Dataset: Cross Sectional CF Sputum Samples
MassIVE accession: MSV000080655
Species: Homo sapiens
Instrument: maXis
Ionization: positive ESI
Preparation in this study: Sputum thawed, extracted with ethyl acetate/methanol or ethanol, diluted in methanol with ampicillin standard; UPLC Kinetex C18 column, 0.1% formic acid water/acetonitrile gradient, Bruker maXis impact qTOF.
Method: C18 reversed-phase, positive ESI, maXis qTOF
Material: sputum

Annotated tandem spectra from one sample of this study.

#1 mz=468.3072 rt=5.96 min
LARGE [above 30% of base peak]: m/z 184.0718 [C9H12O4+•]
MEDIUM [10-30%]: m/z 104.1029	158.0918	184.1072	185.0772	410.1727
SMALL [below 10%]: m/z 85.1024	96.0829	107.9608	135.0001	135.0925	234.9210	250.2642	260.9681
Composition C22H47NO7P+; not identified further.

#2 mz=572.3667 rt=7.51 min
LARGE [above 30% of base peak]: m/z 104.1068 [C5H14NO+]	146.9819 [C2H5NaO4P+]	513.2921 [C25H47NaO7P+ loss of C3H9N]
MEDIUM [10-30%]: m/z 367.3205	469.2691 [C23H43NaO6P+]	514.3009	515.3036
SMALL [below 10%]: m/z 102.8526	350.3762 [C24H48N+]	368.3214	371.4474	395.2533 [C19H40O6P+]	466.1968	572.3649 [precursor]
Ion C28H56NNaO7P+, likely [M+Na]+ of C28H56NO7P; structure open. Class: Glycerophospholipids.

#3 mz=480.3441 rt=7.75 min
LARGE [above 30% of base peak]: m/z 308.3319 [C21H42N+]
MEDIUM [10-30%]: m/z 98.1006	98.9839 [H4O4P+]	109.1040	154.0835	165.0582	309.3322	309.3801	326.3418 [C21H44NO+]	327.3416	343.2146	463.3387
SMALL [below 10%]: m/z 97.0970	255.2421
Composition C24H51NO6P+; not identified further.

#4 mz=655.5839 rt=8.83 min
LARGE [above 30% of base peak]: m/z 339.2852 [C19H40NaO3+]	340.2891
MEDIUM [10-30%]: m/z 337.2700
SMALL [below 10%]: m/z 338.2721	340.3394
Composition C38H80NaO6+; not identified further.
